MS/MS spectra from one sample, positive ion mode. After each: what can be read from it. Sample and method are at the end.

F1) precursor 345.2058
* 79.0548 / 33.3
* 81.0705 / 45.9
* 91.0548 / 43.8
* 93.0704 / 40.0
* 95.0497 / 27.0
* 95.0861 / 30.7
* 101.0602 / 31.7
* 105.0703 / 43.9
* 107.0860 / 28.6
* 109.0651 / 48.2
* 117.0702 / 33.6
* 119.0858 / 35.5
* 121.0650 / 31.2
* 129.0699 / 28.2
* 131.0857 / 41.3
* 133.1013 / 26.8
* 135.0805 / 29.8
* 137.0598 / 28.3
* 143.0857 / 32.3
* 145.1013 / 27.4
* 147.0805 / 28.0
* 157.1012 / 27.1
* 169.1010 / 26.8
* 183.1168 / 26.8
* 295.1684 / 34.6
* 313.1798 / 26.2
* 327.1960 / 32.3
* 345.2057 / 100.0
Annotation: The ion is C21H29O4+. RT 9.6 min.
Fragment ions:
79.0548 C6H7+
81.0705 C6H9+
91.0548 C7H7+
93.0704 C7H9+
95.0497 C6H7O+
95.0861 C7H11+
101.0602 C5H9O2+
105.0703 C8H9+
107.0860 C8H11+
109.0651 C7H9O+
117.0702 C9H9+
119.0858 C9H11+
121.0650 C8H9O+
129.0699 C10H9+
131.0857 C10H11+
133.1013 C10H13+
135.0805 C9H11O+
137.0598 C8H9O2+
143.0857 C11H11+
145.1013 C11H13+
147.0805 C10H11O+
157.1012 C12H13+
169.1010 C13H13+
183.1168 C14H15+
313.1798 C20H25O3+ loss of CH4O
327.1960 C21H27O3+ loss of H2O
345.2057 C21H29O4+ (precursor)

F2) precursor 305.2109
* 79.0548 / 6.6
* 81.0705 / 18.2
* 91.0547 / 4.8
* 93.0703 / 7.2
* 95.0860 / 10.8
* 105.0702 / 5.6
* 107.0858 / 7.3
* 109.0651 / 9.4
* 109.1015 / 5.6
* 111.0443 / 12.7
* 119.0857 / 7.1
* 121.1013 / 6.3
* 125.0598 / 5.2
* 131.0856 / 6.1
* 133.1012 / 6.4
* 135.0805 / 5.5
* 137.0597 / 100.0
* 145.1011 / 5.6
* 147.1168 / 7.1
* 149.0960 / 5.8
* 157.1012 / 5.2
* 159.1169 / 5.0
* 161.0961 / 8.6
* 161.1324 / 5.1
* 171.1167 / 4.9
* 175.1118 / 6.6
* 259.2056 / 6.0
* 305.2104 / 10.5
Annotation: The ion is C19H29O3+. RT 9.7 min.
Fragment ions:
79.0548 C6H7+
81.0705 C6H9+
91.0547 C7H7+
93.0703 C7H9+
95.0860 C7H11+
105.0702 C8H9+
107.0858 C8H11+
109.0651 C7H9O+
109.1015 C8H13+
111.0443 C6H7O2+
119.0857 C9H11+
121.1013 C9H13+
125.0598 C7H9O2+
131.0856 C10H11+
133.1012 C10H13+
135.0805 C9H11O+
137.0597 C8H9O2+
145.1011 C11H13+
147.1168 C11H15+
149.0960 C10H13O+
157.1012 C12H13+
159.1169 C12H15+
161.0961 C11H13O+
161.1324 C12H17+
171.1167 C13H15+
175.1118 C12H15O+
259.2056 C18H27O+ loss of CH2O2
305.2104 C19H29O3+ (precursor)

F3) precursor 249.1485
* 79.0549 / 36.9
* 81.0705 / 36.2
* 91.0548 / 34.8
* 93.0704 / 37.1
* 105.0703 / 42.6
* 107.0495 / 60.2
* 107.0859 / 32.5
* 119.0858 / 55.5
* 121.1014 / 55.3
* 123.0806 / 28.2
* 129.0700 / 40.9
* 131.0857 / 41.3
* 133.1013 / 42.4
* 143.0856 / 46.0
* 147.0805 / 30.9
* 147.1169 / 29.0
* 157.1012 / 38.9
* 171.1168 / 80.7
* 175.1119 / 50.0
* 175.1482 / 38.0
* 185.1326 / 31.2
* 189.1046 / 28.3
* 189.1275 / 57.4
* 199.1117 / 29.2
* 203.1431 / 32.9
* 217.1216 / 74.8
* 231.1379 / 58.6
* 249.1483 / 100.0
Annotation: The ion is C15H21O3+. RT 9.6 min.
Fragment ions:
79.0549 C6H7+
81.0705 C6H9+
91.0548 C7H7+
93.0704 C7H9+
105.0703 C8H9+
107.0495 C7H7O+
107.0859 C8H11+
119.0858 C9H11+
121.1014 C9H13+
123.0806 C8H11O+
129.0700 C10H9+
131.0857 C10H11+
133.1013 C10H13+
143.0856 C11H11+
147.0805 C10H11O+
147.1169 C11H15+
157.1012 C12H13+ loss of C3H8O3
171.1168 C13H15+ loss of C2H6O3
175.1119 C12H15O+ loss of C3H6O2
175.1482 C13H19+ loss of C2H2O3
185.1326 C14H17+ loss of CH2O2 + H2O
189.1275 C13H17O+ loss of C2H4O2
199.1117 C14H15O+ loss of CH6O2
203.1431 C14H19O+ loss of CH2O2
217.1216 C14H17O2+ loss of CH4O
231.1379 C15H19O2+ loss of H2O
249.1483 C15H21O3+ (precursor)

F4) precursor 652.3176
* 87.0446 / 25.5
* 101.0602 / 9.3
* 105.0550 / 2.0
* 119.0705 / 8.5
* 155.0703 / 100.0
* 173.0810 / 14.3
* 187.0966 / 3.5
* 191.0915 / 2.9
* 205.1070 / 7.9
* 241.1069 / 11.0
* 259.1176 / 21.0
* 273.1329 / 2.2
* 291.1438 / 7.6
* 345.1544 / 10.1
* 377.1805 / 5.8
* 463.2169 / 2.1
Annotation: Ion C29H50NO15+, likely [M+NH4]+ of C29H46O15; structure open. RT 9.6 min.
Possible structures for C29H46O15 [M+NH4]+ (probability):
0.15 COC(=O)CC(C)OC(=O)CC(C)OC(=O)CC(C)OC(=O)CC(C)OC(=O)CC(C)OC(=O)CC(C)OC(=O)CC(C)O (in silico)
0.85 not listed
Fragment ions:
87.0446 C4H7O2+
101.0602 C5H9O2+
119.0705 C5H11O3+
155.0703 C8H11O3+
173.0810 C8H13O4+
205.1070 C9H17O5+
241.1069 C12H17O5+
259.1176 C12H19O6+
291.1438 C13H23O7+
345.1544 C16H25O8+
377.1805 C17H29O9+

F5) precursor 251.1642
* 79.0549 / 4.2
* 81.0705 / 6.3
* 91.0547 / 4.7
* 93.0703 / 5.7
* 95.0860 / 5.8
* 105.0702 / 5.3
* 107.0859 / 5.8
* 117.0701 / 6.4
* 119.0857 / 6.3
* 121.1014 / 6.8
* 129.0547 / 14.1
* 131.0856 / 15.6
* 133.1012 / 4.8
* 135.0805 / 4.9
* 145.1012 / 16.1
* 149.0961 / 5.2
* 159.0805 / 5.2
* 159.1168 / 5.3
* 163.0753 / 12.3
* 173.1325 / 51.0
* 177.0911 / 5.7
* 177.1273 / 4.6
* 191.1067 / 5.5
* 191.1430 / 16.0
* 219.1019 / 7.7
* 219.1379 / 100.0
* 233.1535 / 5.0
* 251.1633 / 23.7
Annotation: Ion C15H23O3+, likely [M+H]+ of C15H22O3; structure open. RT 9.6 min.
Fragment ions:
79.0549 C6H7+
81.0705 C6H9+
91.0547 C7H7+
93.0703 C7H9+
95.0860 C7H11+
105.0702 C8H9+
107.0859 C8H11+
117.0701 C9H9+
119.0857 C9H11+
121.1014 C9H13+
129.0547 C6H9O3+
131.0856 C10H11+
133.1012 C10H13+
135.0805 C9H11O+
145.1012 C11H13+
149.0961 C10H13O+
159.1168 C12H15+ loss of C3H8O3
163.0753 C10H11O2+ loss of C5H12O
173.1325 C13H17+ loss of C2H6O3
177.0911 C11H13O2+ loss of C4H10O
177.1273 C12H17O+ loss of C3H6O2
191.1067 C12H15O2+ loss of C3H8O
191.1430 C13H19O+ loss of C2H4O2
219.1379 C14H19O2+ loss of CH4O
233.1535 C15H21O2+ loss of H2O
251.1633 C15H23O3+ (precursor)

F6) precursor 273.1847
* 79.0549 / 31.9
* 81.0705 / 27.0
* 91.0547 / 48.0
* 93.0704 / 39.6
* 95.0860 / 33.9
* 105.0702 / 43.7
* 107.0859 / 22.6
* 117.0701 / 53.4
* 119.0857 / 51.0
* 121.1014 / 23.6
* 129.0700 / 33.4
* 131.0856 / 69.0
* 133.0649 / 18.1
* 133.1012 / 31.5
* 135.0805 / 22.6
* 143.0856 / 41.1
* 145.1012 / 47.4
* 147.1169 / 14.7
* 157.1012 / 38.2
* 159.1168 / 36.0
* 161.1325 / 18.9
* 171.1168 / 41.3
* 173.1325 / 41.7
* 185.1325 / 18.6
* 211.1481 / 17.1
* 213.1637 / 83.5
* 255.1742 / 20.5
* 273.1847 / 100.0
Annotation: The ion is C18H25O2+. RT 9.7 min.
Fragment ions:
79.0549 C6H7+
81.0705 C6H9+
91.0547 C7H7+
93.0704 C7H9+
95.0860 C7H11+
105.0702 C8H9+
107.0859 C8H11+
117.0701 C9H9+
119.0857 C9H11+
121.1014 C9H13+
129.0700 C10H9+
131.0856 C10H11+
133.0649 C9H9O+
133.1012 C10H13+
135.0805 C9H11O+
143.0856 C11H11+
145.1012 C11H13+
147.1169 C11H15+
157.1012 C12H13+
159.1168 C12H15+
161.1325 C12H17+
171.1168 C13H15+
173.1325 C13H17+
185.1325 C14H17+ loss of C4H8O2
211.1481 C16H19+ loss of C2H6O2
213.1637 C16H21+ loss of C2H4O2
255.1742 C18H23O+ loss of H2O
273.1847 C18H25O2+ (precursor)

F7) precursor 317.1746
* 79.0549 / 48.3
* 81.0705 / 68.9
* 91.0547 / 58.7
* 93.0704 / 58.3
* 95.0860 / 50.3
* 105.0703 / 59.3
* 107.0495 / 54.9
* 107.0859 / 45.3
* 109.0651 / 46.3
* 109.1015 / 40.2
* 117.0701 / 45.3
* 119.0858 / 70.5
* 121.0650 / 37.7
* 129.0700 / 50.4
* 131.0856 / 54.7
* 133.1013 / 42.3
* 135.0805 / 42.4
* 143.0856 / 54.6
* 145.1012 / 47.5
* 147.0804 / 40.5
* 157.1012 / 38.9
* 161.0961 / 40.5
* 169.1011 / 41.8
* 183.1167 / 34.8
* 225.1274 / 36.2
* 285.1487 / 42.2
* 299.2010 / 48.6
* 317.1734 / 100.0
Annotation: Level 3: related to the [M+H]+ ion of Canrenoic acid, CC12CCC(=O)C=C1C=CC1C2CCC2(C)C1CCC2(O)CCC(=O)O, with -C3H6 (-42.0470 Da). Ion C19H25O4+, neutral C19H24O4. Treat the relationship as a lead only. RT 9.6 min.
Fragment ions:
79.0549 C6H7+
81.0705 C6H9+
91.0547 C7H7+
93.0704 C7H9+
95.0860 C7H11+
105.0703 C8H9+
107.0495 C7H7O+
107.0859 C8H11+
109.0651 C7H9O+
117.0701 C9H9+
119.0858 C9H11+
121.0650 C8H9O+
129.0700 C10H9+
131.0856 C10H11+
133.1013 C10H13+
135.0805 C9H11O+
143.0856 C11H11+
145.1012 C11H13+
147.0804 C10H11O+
157.1012 C12H13+
161.0961 C11H13O+
169.1011 C13H13+
183.1167 C14H15+
317.1734 C19H25O4+ (precursor)

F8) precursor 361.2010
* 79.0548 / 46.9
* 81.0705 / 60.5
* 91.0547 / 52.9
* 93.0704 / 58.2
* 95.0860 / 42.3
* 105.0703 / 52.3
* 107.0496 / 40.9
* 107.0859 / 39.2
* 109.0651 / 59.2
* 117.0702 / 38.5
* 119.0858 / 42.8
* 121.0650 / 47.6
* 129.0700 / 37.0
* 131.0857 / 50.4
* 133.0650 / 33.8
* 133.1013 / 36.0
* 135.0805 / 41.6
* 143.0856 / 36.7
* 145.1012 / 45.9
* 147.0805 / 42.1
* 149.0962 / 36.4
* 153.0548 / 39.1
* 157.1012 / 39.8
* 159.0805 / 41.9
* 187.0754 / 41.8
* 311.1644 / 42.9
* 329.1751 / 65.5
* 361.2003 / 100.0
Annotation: The ion is C21H29O5+. RT 9.7 min.
Fragment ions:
79.0548 C6H7+
81.0705 C6H9+
91.0547 C7H7+
93.0704 C7H9+
95.0860 C7H11+
105.0703 C8H9+
107.0496 C7H7O+
107.0859 C8H11+
109.0651 C7H9O+
117.0702 C9H9+
119.0858 C9H11+
121.0650 C8H9O+
129.0700 C10H9+
131.0857 C10H11+
133.0650 C9H9O+
133.1013 C10H13+
135.0805 C9H11O+
143.0856 C11H11+
145.1012 C11H13+
147.0805 C10H11O+
149.0962 C10H13O+
153.0548 C8H9O3+
157.1012 C12H13+
159.0805 C11H11O+
187.0754 C12H11O2+
311.1644 C20H23O3+ loss of CH6O2
329.1751 C20H25O4+ loss of CH4O
361.2003 C21H29O5+ (precursor)

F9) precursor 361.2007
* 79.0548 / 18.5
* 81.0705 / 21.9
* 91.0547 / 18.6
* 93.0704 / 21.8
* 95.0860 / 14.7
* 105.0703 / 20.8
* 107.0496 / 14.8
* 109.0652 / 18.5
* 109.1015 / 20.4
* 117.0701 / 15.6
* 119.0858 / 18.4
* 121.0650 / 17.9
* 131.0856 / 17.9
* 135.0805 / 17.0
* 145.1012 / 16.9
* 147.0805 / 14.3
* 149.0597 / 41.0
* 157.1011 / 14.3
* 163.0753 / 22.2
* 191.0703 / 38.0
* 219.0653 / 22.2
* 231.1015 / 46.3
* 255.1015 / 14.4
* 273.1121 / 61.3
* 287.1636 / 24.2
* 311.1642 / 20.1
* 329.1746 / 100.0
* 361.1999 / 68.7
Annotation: The ion is C21H29O5+. RT 9.6 min.
Fragment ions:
79.0548 C6H7+
81.0705 C6H9+
91.0547 C7H7+
93.0704 C7H9+
95.0860 C7H11+
105.0703 C8H9+
107.0496 C7H7O+
109.0652 C7H9O+
109.1015 C8H13+
117.0701 C9H9+
119.0858 C9H11+
121.0650 C8H9O+
131.0856 C10H11+
135.0805 C9H11O+
145.1012 C11H13+
147.0805 C10H11O+
149.0597 C9H9O2+
157.1011 C12H13+
163.0753 C10H11O2+
191.0703 C11H11O3+
219.0653 C12H11O4+
231.1015 C14H15O3+
273.1121 C16H17O4+ loss of C5H12O
311.1642 C20H23O3+ loss of CH6O2
329.1746 C20H25O4+ loss of CH4O
361.1999 C21H29O5+ (precursor)

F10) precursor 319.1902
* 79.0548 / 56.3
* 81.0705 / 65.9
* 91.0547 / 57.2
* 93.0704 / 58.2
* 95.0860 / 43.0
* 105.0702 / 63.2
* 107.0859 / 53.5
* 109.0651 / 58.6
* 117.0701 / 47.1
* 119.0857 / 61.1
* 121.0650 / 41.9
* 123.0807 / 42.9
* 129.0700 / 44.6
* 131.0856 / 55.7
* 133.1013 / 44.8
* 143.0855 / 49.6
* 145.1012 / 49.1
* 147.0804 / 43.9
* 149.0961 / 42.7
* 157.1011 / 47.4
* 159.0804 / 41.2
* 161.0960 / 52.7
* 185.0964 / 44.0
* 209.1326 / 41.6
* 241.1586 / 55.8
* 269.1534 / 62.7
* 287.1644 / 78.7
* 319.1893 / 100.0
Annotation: Ion C19H27O4+, likely [M+H]+ of C19H26O4; structure open. RT 9.7 min.
Fragment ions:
79.0548 C6H7+
81.0705 C6H9+
91.0547 C7H7+
93.0704 C7H9+
95.0860 C7H11+
105.0702 C8H9+
107.0859 C8H11+
109.0651 C7H9O+
117.0701 C9H9+
119.0857 C9H11+
121.0650 C8H9O+
123.0807 C8H11O+
129.0700 C10H9+
131.0856 C10H11+
133.1013 C10H13+
143.0855 C11H11+
145.1012 C11H13+
147.0804 C10H11O+
149.0961 C10H13O+
157.1011 C12H13+
159.0804 C11H11O+
161.0960 C11H13O+
185.0964 C13H13O+
209.1326 C16H17+
241.1586 C17H21O+ loss of C2H6O3
269.1534 C18H21O2+ loss of CH6O2
287.1644 C18H23O3+ loss of CH4O
319.1893 C19H27O4+ (precursor)

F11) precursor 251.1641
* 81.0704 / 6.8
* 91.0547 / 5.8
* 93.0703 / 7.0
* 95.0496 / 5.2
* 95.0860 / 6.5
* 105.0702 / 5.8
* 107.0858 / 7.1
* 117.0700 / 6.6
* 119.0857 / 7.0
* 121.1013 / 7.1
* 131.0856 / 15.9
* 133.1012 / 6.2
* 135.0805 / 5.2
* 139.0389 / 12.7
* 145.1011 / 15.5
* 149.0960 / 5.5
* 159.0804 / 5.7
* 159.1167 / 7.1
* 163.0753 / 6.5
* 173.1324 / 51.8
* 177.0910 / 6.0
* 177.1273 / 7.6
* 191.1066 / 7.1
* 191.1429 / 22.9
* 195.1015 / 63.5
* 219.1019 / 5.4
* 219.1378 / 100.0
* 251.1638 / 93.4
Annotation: Ion C15H23O3+, likely [M+H]+ of C15H22O3; structure open. RT 9.7 min.
Fragment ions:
81.0704 C6H9+
91.0547 C7H7+
93.0703 C7H9+
95.0496 C6H7O+
95.0860 C7H11+
105.0702 C8H9+
107.0858 C8H11+
117.0700 C9H9+
119.0857 C9H11+
121.1013 C9H13+
131.0856 C10H11+
133.1012 C10H13+
135.0805 C9H11O+
139.0389 C7H7O3+
145.1011 C11H13+
149.0960 C10H13O+
159.1167 C12H15+ loss of C3H8O3
163.0753 C10H11O2+ loss of C5H12O
173.1324 C13H17+ loss of C2H6O3
177.0910 C11H13O2+ loss of C4H10O
177.1273 C12H17O+ loss of C3H6O2
191.1066 C12H15O2+ loss of C3H8O
191.1429 C13H19O+ loss of C2H4O2
195.1015 C11H15O3+ loss of C4H8
219.1378 C14H19O2+ loss of CH4O
251.1638 C15H23O3+ (precursor)

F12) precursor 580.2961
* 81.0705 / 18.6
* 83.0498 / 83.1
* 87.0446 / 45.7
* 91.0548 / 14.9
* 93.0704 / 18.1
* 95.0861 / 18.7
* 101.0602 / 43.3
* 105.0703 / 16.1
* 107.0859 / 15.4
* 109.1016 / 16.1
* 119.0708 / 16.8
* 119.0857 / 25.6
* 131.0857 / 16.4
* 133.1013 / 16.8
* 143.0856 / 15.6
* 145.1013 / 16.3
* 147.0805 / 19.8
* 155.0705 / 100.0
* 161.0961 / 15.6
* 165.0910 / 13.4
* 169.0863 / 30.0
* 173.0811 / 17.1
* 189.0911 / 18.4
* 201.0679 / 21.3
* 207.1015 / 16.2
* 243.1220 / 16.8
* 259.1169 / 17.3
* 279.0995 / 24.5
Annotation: Ion C26H46NO13+, likely [M+NH4]+ of C26H42O13; structure open. RT 9.6 min.
Fragment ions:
81.0705 C6H9+
83.0498 C5H7O+
87.0446 C4H7O2+
91.0548 C7H7+
93.0704 C7H9+
95.0861 C7H11+
101.0602 C5H9O2+
105.0703 C8H9+
107.0859 C8H11+
109.1016 C8H13+
119.0708 C5H11O3+
119.0857 C9H11+
131.0857 C10H11+
133.1013 C10H13+
143.0856 C11H11+
145.1013 C11H13+
147.0805 C10H11O+
155.0705 C8H11O3+
161.0961 C11H13O+
165.0910 C10H13O2+
169.0863 C9H13O3+
173.0811 C8H13O4+
189.0911 C12H13O2+
207.1015 C12H15O3+

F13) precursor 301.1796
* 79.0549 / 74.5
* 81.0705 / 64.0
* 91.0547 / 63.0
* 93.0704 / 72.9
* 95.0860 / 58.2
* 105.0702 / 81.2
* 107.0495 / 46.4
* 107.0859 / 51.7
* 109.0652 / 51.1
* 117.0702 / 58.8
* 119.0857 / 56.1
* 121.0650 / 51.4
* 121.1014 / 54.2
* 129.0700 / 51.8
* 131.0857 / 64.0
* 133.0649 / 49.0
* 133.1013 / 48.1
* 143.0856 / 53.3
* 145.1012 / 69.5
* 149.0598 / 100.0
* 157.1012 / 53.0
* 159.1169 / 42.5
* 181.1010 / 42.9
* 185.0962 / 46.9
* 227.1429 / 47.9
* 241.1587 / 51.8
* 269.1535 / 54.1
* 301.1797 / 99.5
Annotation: The ion is C19H25O3+. RT 9.6 min.
Fragment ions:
79.0549 C6H7+
81.0705 C6H9+
91.0547 C7H7+
93.0704 C7H9+
95.0860 C7H11+
105.0702 C8H9+
107.0495 C7H7O+
107.0859 C8H11+
109.0652 C7H9O+
117.0702 C9H9+
119.0857 C9H11+
121.0650 C8H9O+
121.1014 C9H13+
129.0700 C10H9+
131.0857 C10H11+
133.0649 C9H9O+
133.1013 C10H13+
143.0856 C11H11+
145.1012 C11H13+
149.0598 C9H9O2+
157.1012 C12H13+
159.1169 C12H15+
181.1010 C14H13+
185.0962 C13H13O+
227.1429 C16H19O+ loss of C3H6O2
241.1587 C17H21O+ loss of C2H4O2
269.1535 C18H21O2+ loss of CH4O
301.1797 C19H25O3+ (precursor)

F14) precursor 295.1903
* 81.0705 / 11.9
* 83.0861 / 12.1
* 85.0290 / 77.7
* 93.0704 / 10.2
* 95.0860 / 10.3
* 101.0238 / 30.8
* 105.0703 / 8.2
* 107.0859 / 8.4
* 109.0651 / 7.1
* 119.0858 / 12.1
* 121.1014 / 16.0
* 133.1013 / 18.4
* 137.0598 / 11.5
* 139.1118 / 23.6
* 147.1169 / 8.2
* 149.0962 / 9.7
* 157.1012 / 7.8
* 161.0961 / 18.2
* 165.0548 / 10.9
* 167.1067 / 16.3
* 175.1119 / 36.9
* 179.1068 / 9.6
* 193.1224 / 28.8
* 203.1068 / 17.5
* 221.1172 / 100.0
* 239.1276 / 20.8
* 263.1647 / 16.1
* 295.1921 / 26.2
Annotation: Ion C17H27O4+, likely [M+H]+ of C17H26O4; structure open. RT 9.5 min.
Fragment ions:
81.0705 C6H9+
83.0861 C6H11+
85.0290 C4H5O2+
93.0704 C7H9+
95.0860 C7H11+
101.0238 C4H5O3+
105.0703 C8H9+
107.0859 C8H11+
109.0651 C7H9O+
119.0858 C9H11+
121.1014 C9H13+
133.1013 C10H13+
137.0598 C8H9O2+
139.1118 C9H15O+
147.1169 C11H15+
149.0962 C10H13O+
157.1012 C12H13+
161.0961 C11H13O+
165.0548 C9H9O3+
167.1067 C10H15O2+
175.1119 C12H15O+
179.1068 C11H15O2+
193.1224 C12H17O2+
221.1172 C13H17O3+ loss of C4H10O
239.1276 C13H19O4+ loss of C4H8
263.1647 C16H23O3+ loss of CH4O
295.1921 C17H27O4+ (precursor)

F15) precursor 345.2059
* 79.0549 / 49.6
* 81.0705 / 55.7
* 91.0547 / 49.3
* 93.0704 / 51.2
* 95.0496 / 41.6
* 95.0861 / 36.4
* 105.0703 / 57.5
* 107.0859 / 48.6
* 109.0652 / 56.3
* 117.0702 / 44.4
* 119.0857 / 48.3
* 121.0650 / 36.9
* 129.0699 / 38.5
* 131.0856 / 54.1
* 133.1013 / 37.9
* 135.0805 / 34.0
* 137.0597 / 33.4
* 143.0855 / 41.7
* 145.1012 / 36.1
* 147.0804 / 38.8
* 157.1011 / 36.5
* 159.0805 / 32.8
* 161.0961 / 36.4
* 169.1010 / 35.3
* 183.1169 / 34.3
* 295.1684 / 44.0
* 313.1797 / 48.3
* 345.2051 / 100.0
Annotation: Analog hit: 9-hydroxy-1,4a-dimethyl-7-propan-2-yl-2,3,4,9,10,10a-hexahydrophenanthrene-1-carboxylic acid | CC(C)c1ccc2c(c1)C(O)CC1C(C)(C(=O)O)CCCC21C | [M+H]+ | delta +27.9949 | +CO. Ion C21H29O4+, neutral C21H28O4. Treat the relationship as a lead only. RT 9.7 min.
Fragment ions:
79.0549 C6H7+
81.0705 C6H9+
91.0547 C7H7+
93.0704 C7H9+
95.0496 C6H7O+
95.0861 C7H11+
105.0703 C8H9+
107.0859 C8H11+
109.0652 C7H9O+
117.0702 C9H9+
119.0857 C9H11+
121.0650 C8H9O+
129.0699 C10H9+
131.0856 C10H11+
133.1013 C10H13+
135.0805 C9H11O+
143.0855 C11H11+
145.1012 C11H13+
147.0804 C10H11O+
157.1011 C12H13+
159.0805 C11H11O+
161.0961 C11H13O+
169.1010 C13H13+
183.1169 C14H15+
345.2051 C21H29O4+ (precursor)

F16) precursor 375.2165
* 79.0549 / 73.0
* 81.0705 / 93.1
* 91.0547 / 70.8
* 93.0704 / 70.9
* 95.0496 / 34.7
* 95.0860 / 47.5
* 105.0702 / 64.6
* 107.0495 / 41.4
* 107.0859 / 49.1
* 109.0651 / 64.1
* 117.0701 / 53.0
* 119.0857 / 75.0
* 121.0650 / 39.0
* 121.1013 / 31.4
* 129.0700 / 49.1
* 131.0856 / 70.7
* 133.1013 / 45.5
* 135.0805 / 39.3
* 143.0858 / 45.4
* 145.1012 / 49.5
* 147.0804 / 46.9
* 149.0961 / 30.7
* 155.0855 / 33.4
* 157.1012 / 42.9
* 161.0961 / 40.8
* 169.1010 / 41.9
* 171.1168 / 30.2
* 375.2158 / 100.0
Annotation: The ion is C22H31O5+. RT 9.5 min.
Fragment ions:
79.0549 C6H7+
81.0705 C6H9+
91.0547 C7H7+
93.0704 C7H9+
95.0496 C6H7O+
95.0860 C7H11+
105.0702 C8H9+
107.0495 C7H7O+
107.0859 C8H11+
109.0651 C7H9O+
117.0701 C9H9+
119.0857 C9H11+
121.0650 C8H9O+
121.1013 C9H13+
129.0700 C10H9+
131.0856 C10H11+
133.1013 C10H13+
135.0805 C9H11O+
143.0858 C11H11+
145.1012 C11H13+
147.0804 C10H11O+
149.0961 C10H13O+
155.0855 C12H11+
157.1012 C12H13+
161.0961 C11H13O+
169.1010 C13H13+
171.1168 C13H15+
375.2158 C22H31O5+ (precursor)

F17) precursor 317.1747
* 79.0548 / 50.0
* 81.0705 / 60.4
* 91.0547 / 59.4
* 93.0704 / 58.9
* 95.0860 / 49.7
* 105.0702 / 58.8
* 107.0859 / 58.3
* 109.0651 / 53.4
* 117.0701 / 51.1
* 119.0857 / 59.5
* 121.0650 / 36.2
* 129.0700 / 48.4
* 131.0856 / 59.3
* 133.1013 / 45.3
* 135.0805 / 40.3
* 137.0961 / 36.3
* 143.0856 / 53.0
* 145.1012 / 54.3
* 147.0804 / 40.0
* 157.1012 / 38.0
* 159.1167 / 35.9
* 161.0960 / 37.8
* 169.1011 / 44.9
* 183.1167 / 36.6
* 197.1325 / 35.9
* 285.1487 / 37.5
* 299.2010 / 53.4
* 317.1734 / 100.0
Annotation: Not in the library, but it fragments like 4-Androsten-11beta-ol-3,17-dione (CC12CC(O)C3C(CCC4=CC(=O)CCC43C)C1CCC2=O) offset by +13.9793 = +O -H2. Likely C19H24O4, observed as [M+H]+. The scaffold is a hypothesis. RT 9.7 min.
Fragment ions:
79.0548 C6H7+
81.0705 C6H9+
91.0547 C7H7+
93.0704 C7H9+
95.0860 C7H11+
105.0702 C8H9+
107.0859 C8H11+
109.0651 C7H9O+
117.0701 C9H9+
119.0857 C9H11+
121.0650 C8H9O+
129.0700 C10H9+
131.0856 C10H11+
133.1013 C10H13+
135.0805 C9H11O+
143.0856 C11H11+
145.1012 C11H13+
147.0804 C10H11O+
157.1012 C12H13+
159.1167 C12H15+
161.0960 C11H13O+
169.1011 C13H13+
183.1167 C14H15+
317.1734 C19H25O4+ (precursor)

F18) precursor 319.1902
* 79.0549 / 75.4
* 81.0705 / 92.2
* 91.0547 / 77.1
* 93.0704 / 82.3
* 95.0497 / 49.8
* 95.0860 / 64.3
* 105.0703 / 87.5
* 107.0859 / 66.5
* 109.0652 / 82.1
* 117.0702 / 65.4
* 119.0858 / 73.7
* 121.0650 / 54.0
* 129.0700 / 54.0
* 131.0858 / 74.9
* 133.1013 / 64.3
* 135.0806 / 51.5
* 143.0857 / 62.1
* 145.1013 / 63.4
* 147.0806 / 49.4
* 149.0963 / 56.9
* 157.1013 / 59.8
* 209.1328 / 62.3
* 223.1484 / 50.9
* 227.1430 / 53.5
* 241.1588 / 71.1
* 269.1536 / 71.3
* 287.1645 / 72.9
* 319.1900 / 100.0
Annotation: Ion C19H27O4+, likely [M+H]+ of C19H26O4; structure open. RT 9.6 min.
Fragment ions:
79.0549 C6H7+
81.0705 C6H9+
91.0547 C7H7+
93.0704 C7H9+
95.0497 C6H7O+
95.0860 C7H11+
105.0703 C8H9+
107.0859 C8H11+
109.0652 C7H9O+
117.0702 C9H9+
119.0858 C9H11+
121.0650 C8H9O+
129.0700 C10H9+
131.0858 C10H11+
133.1013 C10H13+
135.0806 C9H11O+
143.0857 C11H11+
145.1013 C11H13+
147.0806 C10H11O+
149.0963 C10H13O+
157.1013 C12H13+
209.1328 C16H17+
223.1484 C17H19+ loss of C2H8O4
227.1430 C16H19O+ loss of C3H8O3
241.1588 C17H21O+ loss of C2H6O3
269.1536 C18H21O2+ loss of CH6O2
287.1645 C18H23O3+ loss of CH4O
319.1900 C19H27O4+ (precursor)

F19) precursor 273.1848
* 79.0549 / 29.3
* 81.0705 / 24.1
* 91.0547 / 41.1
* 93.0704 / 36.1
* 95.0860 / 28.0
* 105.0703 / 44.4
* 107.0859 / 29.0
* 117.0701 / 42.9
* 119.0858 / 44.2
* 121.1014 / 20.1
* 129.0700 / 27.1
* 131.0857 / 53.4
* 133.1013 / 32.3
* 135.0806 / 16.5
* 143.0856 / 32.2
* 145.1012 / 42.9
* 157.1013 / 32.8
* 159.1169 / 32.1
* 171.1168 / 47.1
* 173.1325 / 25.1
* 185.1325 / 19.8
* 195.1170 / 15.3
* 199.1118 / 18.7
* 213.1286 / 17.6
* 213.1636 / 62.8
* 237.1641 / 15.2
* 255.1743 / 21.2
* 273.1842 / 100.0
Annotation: The ion is C18H25O2+. RT 9.8 min.
Fragment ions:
79.0549 C6H7+
81.0705 C6H9+
91.0547 C7H7+
93.0704 C7H9+
95.0860 C7H11+
105.0703 C8H9+
107.0859 C8H11+
117.0701 C9H9+
119.0858 C9H11+
121.1014 C9H13+
129.0700 C10H9+
131.0857 C10H11+
133.1013 C10H13+
135.0806 C9H11O+
143.0856 C11H11+
145.1012 C11H13+
157.1013 C12H13+
159.1169 C12H15+
171.1168 C13H15+
173.1325 C13H17+
185.1325 C14H17+ loss of C4H8O2
195.1170 C15H15+ loss of C3H10O2
199.1118 C14H15O+ loss of C4H10O
213.1286 C15H17O+ loss of C3H8O
213.1636 C16H21+ loss of C2H4O2
237.1641 C18H21+ loss of 2 H2O
255.1743 C18H23O+ loss of H2O
273.1842 C18H25O2+ (precursor)

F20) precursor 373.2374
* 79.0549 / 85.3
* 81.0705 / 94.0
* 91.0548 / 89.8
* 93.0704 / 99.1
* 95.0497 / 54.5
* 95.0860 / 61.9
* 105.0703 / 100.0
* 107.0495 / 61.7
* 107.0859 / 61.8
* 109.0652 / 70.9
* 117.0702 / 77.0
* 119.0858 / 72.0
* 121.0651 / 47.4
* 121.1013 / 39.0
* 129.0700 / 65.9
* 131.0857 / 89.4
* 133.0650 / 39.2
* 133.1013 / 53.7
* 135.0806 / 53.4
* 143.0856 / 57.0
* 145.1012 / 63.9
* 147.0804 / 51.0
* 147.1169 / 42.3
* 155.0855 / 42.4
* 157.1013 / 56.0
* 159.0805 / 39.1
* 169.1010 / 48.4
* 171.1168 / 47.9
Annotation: [M+H]+ of C23H32O4. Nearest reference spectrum Prorenoate, O=C(O)CCC1(O)CCC2C3C4CC4C4=CC(=O)CCC4(C)C3CCC21C; the fit is partial, so an isomer is as likely. RT 9.7 min.
Fragment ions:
79.0549 C6H7+
81.0705 C6H9+
91.0548 C7H7+
93.0704 C7H9+
95.0860 C7H11+
105.0703 C8H9+
107.0859 C8H11+
109.0652 C7H9O+
117.0702 C9H9+
119.0858 C9H11+
121.0651 C8H9O+
121.1013 C9H13+
129.0700 C10H9+
131.0857 C10H11+
133.0650 C9H9O+
133.1013 C10H13+
135.0806 C9H11O+
143.0856 C11H11+
145.1012 C11H13+
147.1169 C11H15+
155.0855 C12H11+
157.1013 C12H13+
169.1010 C13H13+
171.1168 C13H15+

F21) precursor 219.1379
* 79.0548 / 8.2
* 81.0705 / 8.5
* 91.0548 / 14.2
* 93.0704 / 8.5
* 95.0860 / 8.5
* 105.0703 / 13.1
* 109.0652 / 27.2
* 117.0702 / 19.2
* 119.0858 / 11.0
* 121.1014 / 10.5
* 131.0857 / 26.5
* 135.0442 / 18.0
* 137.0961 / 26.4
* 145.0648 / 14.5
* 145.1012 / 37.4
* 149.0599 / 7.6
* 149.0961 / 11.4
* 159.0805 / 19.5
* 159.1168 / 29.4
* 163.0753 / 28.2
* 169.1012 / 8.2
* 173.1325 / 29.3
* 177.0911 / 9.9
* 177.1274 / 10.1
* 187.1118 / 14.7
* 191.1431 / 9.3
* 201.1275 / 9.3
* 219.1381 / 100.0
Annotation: The ion is C14H19O2+. RT 9.6 min.
Fragment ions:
79.0548 C6H7+
81.0705 C6H9+
91.0548 C7H7+
93.0704 C7H9+
95.0860 C7H11+
105.0703 C8H9+
109.0652 C7H9O+
117.0702 C9H9+
119.0858 C9H11+
121.1014 C9H13+ loss of C5H6O2
131.0857 C10H11+ loss of C4H8O2
135.0442 C8H7O2+ loss of C6H12
137.0961 C9H13O+ loss of C5H6O
145.0648 C10H9O+ loss of C4H10O
145.1012 C11H13+ loss of C3H6O2
149.0599 C9H9O2+ loss of C5H10
149.0961 C10H13O+ loss of C4H6O
159.0805 C11H11O+ loss of C3H8O
159.1168 C12H15+ loss of C2H4O2
163.0753 C10H11O2+ loss of C4H8
169.1012 C13H13+ loss of CH6O2
173.1325 C13H17+ loss of CH2O2
177.0911 C11H13O2+ loss of C3H6
177.1274 C12H17O+ loss of C2H2O
187.1118 C13H15O+ loss of CH4O
191.1431 C13H19O+ loss of CO
201.1275 C14H17O+ loss of H2O
219.1381 C14H19O2+ (precursor)

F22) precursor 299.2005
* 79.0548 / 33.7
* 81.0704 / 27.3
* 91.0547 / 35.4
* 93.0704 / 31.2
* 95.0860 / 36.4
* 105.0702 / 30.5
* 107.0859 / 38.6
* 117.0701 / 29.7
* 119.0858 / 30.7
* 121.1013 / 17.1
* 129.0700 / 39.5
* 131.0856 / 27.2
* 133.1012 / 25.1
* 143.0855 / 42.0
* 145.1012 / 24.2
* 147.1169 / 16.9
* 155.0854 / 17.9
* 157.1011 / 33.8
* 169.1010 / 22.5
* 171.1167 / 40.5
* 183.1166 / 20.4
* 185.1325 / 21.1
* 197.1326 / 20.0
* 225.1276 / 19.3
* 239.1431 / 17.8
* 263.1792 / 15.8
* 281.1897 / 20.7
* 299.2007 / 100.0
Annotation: The ion is C20H27O2+. RT 9.7 min.
Fragment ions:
79.0548 C6H7+
81.0704 C6H9+
91.0547 C7H7+
93.0704 C7H9+
95.0860 C7H11+
105.0702 C8H9+
107.0859 C8H11+
117.0701 C9H9+
119.0858 C9H11+
121.1013 C9H13+
129.0700 C10H9+
131.0856 C10H11+
133.1012 C10H13+
143.0855 C11H11+
145.1012 C11H13+
147.1169 C11H15+
155.0854 C12H11+
157.1011 C12H13+
169.1010 C13H13+
171.1167 C13H15+
183.1166 C14H15+
185.1325 C14H17+
197.1326 C15H17+
225.1276 C16H17O+ loss of C4H10O
239.1431 C17H19O+ loss of C3H8O
263.1792 C20H23+ loss of 2 H2O
281.1897 C20H25O+ loss of H2O
299.2007 C20H27O2+ (precursor)

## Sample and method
Source given for the study: environmental samples
Mass spectrometer: Q Exactive
Extract: PPL solid-phase extraction
Method: positive mode
Material: seawater dissolved organic matter
Data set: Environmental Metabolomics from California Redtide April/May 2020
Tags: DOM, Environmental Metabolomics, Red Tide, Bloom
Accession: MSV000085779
